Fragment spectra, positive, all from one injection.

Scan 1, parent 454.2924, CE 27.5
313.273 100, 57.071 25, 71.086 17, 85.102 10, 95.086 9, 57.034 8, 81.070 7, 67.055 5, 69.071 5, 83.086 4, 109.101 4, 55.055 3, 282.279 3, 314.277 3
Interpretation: LPE 16:0, C21H44NO7P, [M+H]+; lysophosphatidylethanolamine by its class-specific fragments.
Peak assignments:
- 313.273: C19H37O3+
- 109.101: C8H13+
- 95.086: C7H11+
- 85.102: C6H13+
- 83.086: C6H11+
- 81.070: C6H9+
- 71.086: C5H11+
- 69.071: C5H9+
- 67.055: C5H7+
- 57.071: C4H9+
- 57.034: C3H5O+

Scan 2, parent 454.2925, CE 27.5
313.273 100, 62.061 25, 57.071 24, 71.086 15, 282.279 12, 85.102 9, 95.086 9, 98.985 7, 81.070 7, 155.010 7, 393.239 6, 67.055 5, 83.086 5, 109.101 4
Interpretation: lysophosphatidylethanolamine; LPE 16:0; C21H44NO7P; [M+H]+.
Peak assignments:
- 393.239: C19H38O6P+
- 313.273: C19H37O3+
- 282.279: C18H36NO+
- 155.010: C3H8O5P+
- 98.985: H4O4P+
- 95.086: C7H11+
- 85.102: C6H13+
- 83.086: C6H11+
- 81.070: C6H9+
- 71.086: C5H11+
- 67.055: C5H7+
- 62.061: C2H8NO+
- 57.071: C4H9+

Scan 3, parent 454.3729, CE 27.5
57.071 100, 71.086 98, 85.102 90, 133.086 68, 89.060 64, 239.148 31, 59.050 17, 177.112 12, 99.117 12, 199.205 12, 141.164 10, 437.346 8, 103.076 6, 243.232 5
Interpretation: Likely formula C23H48O7 ([M+NH4]+, ion C23H52NO7+). Class: Organooxygen compounds.
Chance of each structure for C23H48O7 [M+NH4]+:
- CCCCCCCCCCOCC(C)OCCOCCOCCOCCOCCO (in silico), p=0.17
- other, p=0.83
Peak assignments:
- 437.346: C23H49O7+
- 243.232: C15H31O2+
- 239.148: C10H23O6+
- 199.205: C13H27O+
- 177.112: C8H17O4+
- 141.164: C10H21+
- 133.086: C6H13O3+
- 103.076: C5H11O2+
- 99.117: C7H15+
- 89.060: C4H9O2+
- 85.102: C6H13+
- 71.086: C5H11+
- 59.050: C3H7O+
- 57.071: C4H9+

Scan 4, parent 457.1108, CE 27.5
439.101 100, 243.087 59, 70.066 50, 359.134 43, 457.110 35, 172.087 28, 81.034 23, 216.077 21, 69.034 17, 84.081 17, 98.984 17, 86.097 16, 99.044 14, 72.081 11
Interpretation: Level 3: C17H21N4O9P | [M+H]+ | flavin mononucleotide or isomer | OC(COP(=O)(O)O)C(O)C(O)Cn1c2nc(=O)[nH]c(=O)c-2nc2cc(C)c(C)cc21. (Flavin nucleotides).
Peak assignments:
- 457.110: C17H22N4O9P+ precursor
- 439.101: C17H20N4O8P+
- 359.134: C17H19N4O5+
- 216.077: C11H10N3O2+
- 172.087: C10H10N3+
- 99.044: C5H7O2+
- 98.984: H4O4P+
- 84.081: C5H10N+
- 81.034: C5H5O+
- 72.081: C4H10N+
- 70.066: C4H8N+
- 69.034: C4H5O+

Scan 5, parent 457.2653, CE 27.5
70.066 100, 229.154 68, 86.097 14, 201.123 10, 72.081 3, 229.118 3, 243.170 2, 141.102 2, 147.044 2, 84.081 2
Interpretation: Ion formula C21H37N4O7+; adduct and structure open. Class: Polypeptides.
Peak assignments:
- 229.154: C11H21N2O3+
- 201.123: C9H17N2O3+
- 86.097: C5H12N+
- 70.066: C4H8N+

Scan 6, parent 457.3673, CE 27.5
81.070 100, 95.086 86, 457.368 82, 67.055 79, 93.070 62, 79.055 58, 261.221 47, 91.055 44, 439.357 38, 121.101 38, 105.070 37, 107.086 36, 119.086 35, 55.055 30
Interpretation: Likely formula C30H48O3 ([M+H]+, ion C30H49O3+). Class: Prenol lipids.
Peak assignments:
- 457.368: C30H49O3+ precursor
- 439.357: C30H47O2+
- 261.221: C18H29O+
- 121.101: C9H13+
- 119.086: C9H11+
- 107.086: C8H11+
- 105.070: C8H9+
- 95.086: C7H11+
- 93.070: C7H9+
- 91.055: C7H7+
- 81.070: C6H9+
- 79.055: C6H7+
- 67.055: C5H7+
- 55.055: C4H7+

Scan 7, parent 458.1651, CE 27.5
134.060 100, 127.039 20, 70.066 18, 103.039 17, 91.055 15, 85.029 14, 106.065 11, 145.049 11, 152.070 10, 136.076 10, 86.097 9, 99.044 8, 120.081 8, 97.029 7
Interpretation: Ion formula C20H28NO11+; adduct and structure open.
Peak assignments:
- 152.070: C8H10NO2+
- 145.049: C6H9O4+
- 136.076: C8H10NO+
- 134.060: C8H8NO+
- 127.039: C6H7O3+
- 120.081: C8H10N+
- 106.065: C7H8N+
- 103.039: C4H7O3+
- 99.044: C5H7O2+
- 97.029: C5H5O2+
- 91.055: C7H7+
- 86.097: C5H12N+
- 85.029: C4H5O2+
- 70.066: C4H8N+

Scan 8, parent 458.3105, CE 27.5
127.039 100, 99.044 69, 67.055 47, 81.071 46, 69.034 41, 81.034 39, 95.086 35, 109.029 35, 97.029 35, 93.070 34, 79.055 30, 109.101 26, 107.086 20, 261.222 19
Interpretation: Likely formula C24H40O7 ([M+NH4]+, ion C24H44NO7+).
Peak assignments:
- 261.222: C18H29O+
- 127.039: C6H7O3+
- 109.101: C8H13+
- 109.029: C6H5O2+
- 107.086: C8H11+
- 99.044: C5H7O2+
- 97.029: C5H5O2+
- 95.086: C7H11+
- 93.070: C7H9+
- 81.071: C6H9+
- 81.034: C5H5O+
- 79.055: C6H7+
- 69.034: C4H5O+
- 67.055: C5H7+

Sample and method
Organism listed for the study: Polygonatum cyrtonema
Acquired on: Q Exactive
Study: Reference metabolome of Polygonatum cyrtonema, several tissues, redundant spectra removed
